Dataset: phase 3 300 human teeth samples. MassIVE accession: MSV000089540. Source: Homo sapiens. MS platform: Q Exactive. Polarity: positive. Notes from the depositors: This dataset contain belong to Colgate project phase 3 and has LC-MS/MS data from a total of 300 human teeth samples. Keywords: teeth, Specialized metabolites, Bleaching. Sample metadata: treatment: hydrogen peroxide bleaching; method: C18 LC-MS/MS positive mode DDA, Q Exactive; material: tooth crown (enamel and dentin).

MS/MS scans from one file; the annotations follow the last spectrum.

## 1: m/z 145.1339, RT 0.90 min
65.997 (1), 71.086 (9, C5H11+), 88.112 (100, C5H14N+), 99.080 (2), 100.112 (3), 126.152 (2), 145.134 (28, precursor)
## 2: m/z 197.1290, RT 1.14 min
70.066 (100, C4H8N+), 84.081 (24, C5H10N+), 98.060 (11, C5H8NO+), 110.061 (12, C6H8NO+), 112.076 (14, C6H10NO+), 124.040 (23, C6H6NO2+), 124.076 (28, C7H10NO+), 127.087 (13, C6H11N2O+), 137.071 (26, C7H9N2O+), 138.055 (16, C7H8NO2+), 138.092 (39, C8H12NO+), 151.087 (45, C8H11N2O+), 152.071 (34, C8H10NO2+), 152.107 (22, C9H14NO+), 152.119 (12), 165.102 (17, C9H13N2O+), 166.087 (21, C9H12NO2+), 179.082 (65), 179.118 (37, C10H15N2O+), 180.100 (37), 180.116 (35), 197.129 (99, precursor)
## 3: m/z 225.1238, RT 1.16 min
70.066 (62, C4H8N+), 84.045 (7, C4H6NO+), 84.081 (11, C5H10N+), 86.097 (14, C5H12N+), 98.060 (10, C5H8NO+), 100.076 (11, C5H10NO+), 109.076 (100, C6H9N2+), 112.076 (14, C6H10NO+), 114.092 (12, C6H12NO+), 124.076 (15, C7H10NO+), 125.107 (8, C7H13N2+), 136.076 (7, C8H10NO+), 151.123 (6, C9H15N2+), 153.103 (7, C8H13N2O+), 179.118 (33, C10H15N2O+), 180.113 (16), 181.098 (27, C9H13N2O2+), 193.134 (9), 198.124 (21), 207.113 (22, C11H15N2O2+), 207.149 (33), 225.124 (43, precursor)
## 4: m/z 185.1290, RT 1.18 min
70.066 (41, C4H8N+), 72.081 (51, C4H10N+), 84.081 (12, C5H10N+), 84.960 (12), 85.065 (9, C5H9O+), 98.060 (8, C5H8NO+), 109.065 (9, C7H9O+), 112.076 (14, C6H10NO+), 114.055 (9, C5H8NO2+), 115.087 (100, C5H11N2O+), 126.092 (12, C7H12NO+), 129.103 (16, C6H13N2O+), 139.087 (18, C7H11N2O+), 140.071 (10, C7H10NO2+), 140.107 (28, C8H14NO+), 143.118 (9, C7H15N2O+), 154.087 (23, C8H12NO2+), 167.082 (37), 167.118 (20, C9H15N2O+), 168.088 (8), 168.102 (25, C9H14NO2+), 185.127 (21, precursor)
## 5: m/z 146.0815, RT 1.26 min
53.039 (5, C4H5+), 55.055 (3), 70.066 (100, C4H8N+), 71.069 (7), 85.065 (22, C5H9O+), 86.068 (2), 87.068 (4), 96.045 (4), 102.092 (43, C5H12NO+), 103.095 (4), 114.055 (42, C5H8NO2+), 115.059 (5), 128.071 (3), 146.082 (4, precursor)
## 6: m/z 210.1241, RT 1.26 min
70.066 (32, C4H8N+), 72.081 (21, C4H10N+), 74.097 (8, C4H12N+), 82.065 (8, C5H8N+), 84.044 (8, C4H6NO+), 84.081 (8, C5H10N+), 86.097 (12, C5H12N+), 105.034 (28, C7H5O+), 109.076 (9, C6H9N2+), 111.092 (8, C6H11N2+), 149.060 (61, C9H9O2+), 149.072 (8, C8H9N2O+), 151.087 (11, C8H11N2O+), 151.123 (8, C9H15N2+), 164.107 (10), 165.103 (42, C9H13N2O+), 179.082 (11, C9H11N2O2+), 191.119 (17), 192.102 (11), 193.098 (55, C10H13N2O2+), 193.134 (34), 210.124 (100, precursor)
## 7: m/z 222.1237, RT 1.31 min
70.066 (37, C4H8N+), 72.081 (14, C4H10N+), 80.050 (15, C5H6N+), 84.081 (25, C5H10N+), 109.076 (22, C6H9N2+), 111.092 (19, C6H11N2+), 120.081 (13, C8H10N+), 139.087 (13, C7H11N2O+), 149.107 (14, C9H13N2+), 162.091 (19, C10H12NO+), 163.087 (18, C9H11N2O+), 163.124 (13, C10H15N2+), 177.066 (20, C9H9N2O2+), 177.102 (96, C10H13N2O+), 179.118 (24, C10H15N2O+), 195.114 (13, C10H15N2O2+), 203.118 (15), 204.114 (19, C11H14N3O+), 205.098 (29, C11H13N2O2+), 205.133 (41), 206.118 (16), 222.124 (100, precursor)
## 8: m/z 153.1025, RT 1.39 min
57.070 (1, C4H9+), 67.055 (2, C5H7+), 69.070 (1, C5H9+), 70.066 (1, C4H8N+), 72.081 (1, C4H10N+), 80.050 (2, C5H6N+), 84.081 (14, C5H10N+), 85.084 (1), 86.097 (2, C5H12N+), 94.065 (1, C6H8N+), 95.049 (2, C6H7O+), 108.081 (3, C7H10N+), 110.060 (1, C6H8NO+), 111.056 (2, C5H7N2O+), 111.092 (1, C6H11N2+), 112.076 (2, C6H10NO+), 125.107 (1, C7H13N2+), 127.087 (1, C6H11N2O+), 136.076 (3, C8H10NO+), 136.112 (5), 138.079 (5, C7H10N2O+•), 153.103 (100, precursor)
## 9: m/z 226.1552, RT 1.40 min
70.066 (87, C4H8N+), 72.081 (9, C4H10N+), 84.081 (3), 86.060 (20, C4H8NO+), 86.097 (4, C5H12N+), 100.076 (4), 100.112 (4), 114.092 (5, C6H12NO+), 124.076 (6, C7H10NO+), 127.087 (100, C6H11N2O+), 136.112 (3), 139.087 (3), 151.124 (3), 153.836 (3), 155.082 (24, C7H11N2O2+), 169.134 (40, C9H17N2O+), 182.118 (8, C10H16NO2+), 199.145 (6, C10H19N2O2+), 208.143 (3), 209.129 (12, C11H17N2O2+), 209.165 (3), 226.157 (5, precursor)
## 10: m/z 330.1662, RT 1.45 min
60.045 (39, C2H6NO+), 70.066 (20, C4H8N+), 72.081 (8, C4H10N+), 84.045 (14, C4H6NO+), 86.060 (14, C4H8NO+), 86.097 (63, C5H12N+), 88.040 (9, C3H6NO2+), 106.050 (100, C3H8NO3+), 113.071 (6, C5H9N2O+), 115.087 (9, C5H11N2O+), 129.066 (13, C5H9N2O2+), 129.102 (5, C6H13N2O+), 141.067 (8, C6H9N2O2+), 143.118 (5, C7H15N2O+), 156.067 (3), 159.017 (3), 189.087 (7, C7H13N2O4+), 197.129 (77, C10H17N2O2+), 198.131 (4), 225.124 (6, C11H17N2O3+), 313.166 (4)
## 11: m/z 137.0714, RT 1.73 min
58.029 (11, C2H4NO+), 68.050 (11, C4H6N+), 69.045 (86, C3H5N2+), 70.065 (8, C4H8N+), 81.070 (7, C6H9+), 82.065 (100, C5H8N+), 83.049 (10, C5H7O+), 93.070 (9), 94.065 (15, C6H8N+), 96.044 (11, C5H6NO+), 96.081 (11), 97.065 (17, C6H9O+), 108.045 (34, C6H6NO+), 110.060 (23, C6H8NO+), 111.063 (20), 111.081 (15), 111.092 (10), 111.968 (14), 121.065 (7), 121.076 (13), 122.060 (11), 124.063 (12, C6H8N2O+•)
## 12: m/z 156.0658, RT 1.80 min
56.050 (2), 70.066 (1), 82.065 (1), 86.097 (3), 93.057 (1), 95.086 (2), 96.045 (16, C5H6NO+), 97.065 (3), 99.044 (2), 100.076 (1), 102.092 (1), 110.060 (7, C6H8NO+), 110.097 (4), 111.081 (1), 125.060 (4), 127.123 (2), 128.108 (2), 138.055 (100, C7H8NO2+), 138.092 (4), 139.059 (4), 139.075 (2), 156.066 (17, precursor)
## 13: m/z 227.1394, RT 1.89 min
68.050 (18, C4H6N+), 69.070 (6, C5H9+), 70.065 (35, C4H8N+), 72.081 (27, C4H10N+), 84.081 (14, C5H10N+), 86.060 (51, C4H8NO+), 86.097 (100, C5H12N+), 109.065 (7, C7H9O+), 113.071 (56, C5H9N2O+), 114.091 (9, C6H12NO+), 123.081 (10, C8H11O+), 127.087 (12, C6H11N2O+), 149.060 (10, C9H9O2+), 153.139 (22, C9H17N2+), 154.087 (7, C8H12NO2+), 155.082 (12, C7H11N2O2+), 173.093 (19, C7H13N2O3+), 181.134 (74, C10H17N2O+), 182.117 (6, C10H16NO2+), 199.145 (9, C10H19N2O2+), 209.129 (21, C11H17N2O2+), 227.139 (79, precursor)
## 14: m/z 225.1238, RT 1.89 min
70.066 (42, C4H8N+), 72.081 (8, C4H10N+), 84.045 (31, C4H6NO+), 84.081 (18, C5H10N+), 86.097 (68, C5H12N+), 98.060 (14, C5H8NO+), 100.076 (9, C5H10NO+), 110.061 (7, C6H8NO+), 112.040 (13, C5H6NO2+), 151.087 (7, C8H11N2O+), 155.082 (8, C7H11N2O2+), 165.103 (10, C9H13N2O+), 179.118 (57, C10H15N2O+), 180.103 (11, C10H14NO2+), 181.134 (7, C10H17N2O+), 193.098 (11, C10H13N2O2+), 193.135 (7), 197.129 (12, C10H17N2O2+), 207.113 (100, C11H15N2O2+), 207.149 (31), 208.116 (7), 225.124 (85, precursor)
## 15: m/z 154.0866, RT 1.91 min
58.066 (44, C3H8N+), 67.055 (9, C5H7+), 70.065 (15, C4H8N+), 81.070 (11, C6H9+), 83.061 (9), 84.081 (100, C5H10N+), 91.054 (13, C7H7+), 93.070 (20, C7H9+), 94.065 (18, C6H8N+), 95.049 (9, C6H7O+), 96.044 (14, C5H6NO+), 96.081 (19, C6H10N+), 97.076 (24), 108.081 (31, C7H10N+), 111.081 (17, C7H11O+), 111.092 (19), 112.076 (14, C6H10NO+), 119.050 (12, C8H7O+), 126.092 (23, C7H12NO+), 128.108 (9), 136.076 (81, C8H10NO+), 154.086 (38, precursor)
## 16: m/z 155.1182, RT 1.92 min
58.066 (100, C3H8N+), 70.065 (2), 71.049 (2), 81.070 (2), 84.081 (4), 86.060 (2), 86.097 (2), 95.086 (4), 96.045 (1), 97.065 (2), 109.065 (1), 109.102 (1), 110.097 (1), 111.044 (2), 111.081 (1), 125.060 (2), 127.124 (2), 128.107 (18, C7H14NO+), 136.076 (3), 138.055 (2), 138.091 (5, C8H12NO+), 155.117 (7, precursor)
## 17: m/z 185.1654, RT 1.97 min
69.034 (4), 69.070 (5, C5H9+), 70.066 (100, C4H8N+), 72.081 (36, C4H10N+), 84.044 (5, C4H6NO+), 84.960 (4), 86.097 (52, C5H12N+), 87.092 (3), 96.081 (8, C6H10N+), 100.076 (5, C5H10NO+), 102.091 (3), 109.065 (9), 123.080 (4), 124.076 (4), 126.091 (7, C7H12NO+), 138.092 (3), 140.107 (19, C8H14NO+), 154.086 (4), 166.086 (3), 168.102 (23), 168.138 (6, C10H18NO+), 185.165 (59, precursor)
## 18: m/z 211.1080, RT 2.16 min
70.066 (7, C4H8N+), 72.045 (2, C3H6NO+), 72.081 (3, C4H10N+), 84.081 (3, C5H10N+), 96.081 (3, C6H10N+), 100.040 (4, C4H6NO2+), 105.034 (9, C7H5O+), 108.045 (5, C6H6NO+), 112.076 (5, C6H10NO+), 139.087 (2, C7H11N2O+), 140.071 (2, C7H10NO2+), 149.060 (15, C9H9O2+), 152.107 (5, C9H14NO+), 165.102 (11, C9H13N2O+), 166.123 (2), 180.102 (2), 183.113 (4, C9H15N2O2+), 193.098 (7, C10H13N2O2+), 193.134 (5), 194.118 (4), 196.085 (3, C9H12N2O3+•), 211.108 (100, precursor)
## 19: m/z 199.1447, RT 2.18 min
57.070 (13, C4H9+), 69.070 (3), 70.066 (13, C4H8N+), 84.081 (6, C5H10N+), 85.065 (7, C5H9O+), 86.060 (4), 96.081 (8, C6H10N+), 97.076 (5, C5H9N2+), 98.060 (23, C5H8NO+), 98.097 (3), 111.055 (4, C5H7N2O+), 112.076 (4), 115.087 (100, C5H11N2O+), 128.107 (5, C7H14NO+), 139.087 (3), 140.107 (5, C8H14NO+), 154.123 (4), 171.113 (15, C8H15N2O2+), 181.134 (10, C10H17N2O+), 182.118 (7, C10H16NO2+), 182.155 (3), 199.144 (10, precursor)
## 20: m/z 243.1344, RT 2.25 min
70.066 (5, C4H8N+), 72.081 (5, C4H10N+), 84.045 (58, C4H6NO+), 86.060 (6), 86.097 (100, C5H12N+), 87.100 (3), 97.065 (4), 98.060 (7, C5H8NO+), 113.071 (3), 120.081 (2), 126.055 (5), 127.087 (2), 129.066 (8, C5H9N2O2+), 129.102 (3), 132.102 (65, C6H14NO2+), 140.107 (3), 141.066 (6), 145.134 (2), 184.134 (2), 197.129 (43, C10H17N2O2+), 226.122 (5), 227.118 (2)
## 21: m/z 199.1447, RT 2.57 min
70.065 (5, C4H8N+), 71.086 (5, C5H11+), 72.081 (3), 83.049 (2), 84.045 (100, C4H6NO+), 84.081 (2), 85.048 (2), 86.097 (7, C5H12N+), 88.112 (92, C5H14N+), 91.055 (2), 97.065 (6, C6H9O+), 105.070 (7, C8H9+), 108.068 (3), 121.077 (5, C7H9N2+), 123.081 (3), 139.076 (2), 152.107 (2), 154.123 (9, C9H16NO+), 171.150 (4), 180.103 (4), 182.118 (7, C10H16NO2+), 199.144 (36, precursor)
## 22: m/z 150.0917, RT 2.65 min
58.066 (9, C3H8N+), 59.073 (9), 79.055 (9, C6H7+), 82.065 (11, C5H8N+), 93.070 (19, C7H9+), 94.065 (11, C6H8N+), 95.060 (18), 95.086 (11, C7H11+), 100.025 (9), 106.066 (11, C7H8N+), 106.073 (12), 107.085 (10, C8H11+), 108.081 (13, C7H10N+), 110.009 (12), 111.081 (16, C7H11O+), 120.045 (10, C7H6NO+), 124.076 (100, C7H10NO+), 124.112 (8), 125.080 (11), 128.020 (25), 134.061 (13, C8H8NO+), 134.097 (10)
## 23: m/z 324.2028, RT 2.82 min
55.055 (18, C4H7+), 59.050 (20, C3H7O+), 69.070 (18, C5H9+), 70.066 (100), 71.049 (15, C4H7O+), 72.081 (24), 84.081 (10), 86.097 (14), 95.086 (59, C7H11+), 97.065 (67, C6H9O+), 99.044 (26, C5H7O2+), 101.060 (47, C5H9O2+), 111.081 (12, C7H11O+), 113.060 (80, C6H9O2+), 121.101 (8, C9H13+), 123.081 (25, C8H11O+), 129.103 (14), 131.071 (49, C6H11O3+), 137.097 (16, C9H13O+), 139.087 (11), 207.151 (8), 267.958 (9)
## 24: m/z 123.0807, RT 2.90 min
67.054 (3, C5H7+), 79.018 (2, C5H3O+), 79.054 (2, C6H7+), 81.070 (3, C6H9+), 88.023 (1), 88.952 (1), 94.065 (2), 95.086 (3, C7H11+), 96.044 (1), 96.081 (2), 105.070 (15, C8H9+), 106.074 (3), 123.081 (100, precursor)
## 25: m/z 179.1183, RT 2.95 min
56.050 (13, C3H6N+), 85.065 (7, C5H9O+), 88.076 (100, C4H10NO+), 93.070 (7, C7H9+), 94.029 (17, C5H4NO+), 111.092 (7, C6H11N2+), 114.091 (6, C6H12NO+), 115.039 (7), 121.101 (10, C9H13+), 122.060 (5, C7H8NO+), 122.097 (7, C8H12N+), 123.081 (81, C8H11O+), 125.107 (5, C7H13N2+), 134.097 (6, C9H12N+), 136.113 (11, C9H14N+), 138.092 (9, C8H12NO+), 139.123 (9), 149.071 (7, C8H9N2O+), 150.055 (21), 153.102 (5, C8H13N2O+), 162.092 (8, C10H12NO+), 164.107 (23)

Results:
1 (145.1339): Likely formula C7H16N2O ([M+H]+, ion C7H17N2O+).
2 (197.1290): Ion formula C10H17N2O2+; adduct and structure open.
3 (225.1238): Ion formula C11H17N2O3+; adduct and structure open.
4 (185.1290): Ion formula C9H17N2O2+; adduct and structure open.
5 (146.0815): Ion formula C6H12NO3+; adduct and structure open.
6 (210.1241): Ion formula C10H16N3O2+; adduct and structure open.
7 (222.1237): Ion formula C11H16N3O2+; adduct and structure open.
8 (153.1025): Likely formula C8H12N2O ([M+H]+, ion C8H13N2O+).
9 (226.1552): Likely formula C11H19N3O2 ([M+H]+, ion C11H20N3O2+).
Candidates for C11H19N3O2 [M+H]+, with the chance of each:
  0.19 NCC(=O)N1CCCC1C(=O)N1CCCC1 (in silico)
  0.81 something else
10 (330.1662): Ion formula C14H24N3O6+; adduct and structure open.
Candidates, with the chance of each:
  0.12 Glu-Leu-Ser, CC(C)CC(NC(=O)C(N)CCC(=O)O)C(=O)NC(CO)C(=O)O as [M+H-H2O]+
  0.07 CC(C)CC(NC(=O)C1CCC(=O)N1)C(=O)NC(CO)C(=O)O as [M+H]+ (in silico)
  0.04 Glu-Ile-Ser, CCC(C)C(NC(=O)C(N)CCC(=O)O)C(=O)NC(CO)C(=O)O as [M+H-H2O]+
  0.77 something else
11 (137.0714): Ion formula C7H9N2O+; adduct and structure open.
12 (156.0658): Likely formula C7H9NO3 ([M+H]+, ion C7H10NO3+).
Candidates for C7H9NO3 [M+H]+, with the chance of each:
  0.21 3-(5-oxo-1,2-dihydropyrrol-4-yl)propanoic acid, O=C(O)CCC1=CCNC1=O
  0.05 3-(5-methyl-1,3-oxazol-4-yl)propanoic acid, Cc1ocnc1CCC(=O)O
  0.74 something else
13 (227.1394): Likely formula C11H18N2O3 ([M+H]+, ion C11H19N2O3+). Likely class: Carboxylic acids and derivatives.
14 (225.1238): Ion formula C11H17N2O3+; adduct and structure open.
15 (154.0866): Ion formula C8H12NO2+; adduct and structure open.
16 (155.1182): Ion formula C8H15N2O+; adduct and structure open.
17 (185.1654): Ion formula C10H21N2O+; adduct and structure open.
18 (211.1080): Ion formula C10H15N2O3+; adduct and structure open.
19 (199.1447): Ion formula C10H19N2O2+; adduct and structure open.
20 (243.1344): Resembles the [M+H]+ spectrum of Pyroglutamylvaline (CC(C)C(NC(=O)C1CCC(=O)N1)C(=O)O, m/z 229.1183); the precursor differs by +CH2. Formula C11H18N2O4, [M+H]+. The scaffold is a hypothesis.
21 (199.1447): Ion formula C10H19N2O2+; adduct and structure open. Likely class: Carboxylic acids and derivatives.
22 (150.0917): Ion formula C9H12NO+; adduct and structure open.
23 (324.2028): Ion formula C14H30NO7+; adduct and structure open.
24 (123.0807): Ion formula C8H11O+; adduct and structure open. Possibly an in-source product of 25.
25 (179.1183): Ion formula probably C10H15N2O+.
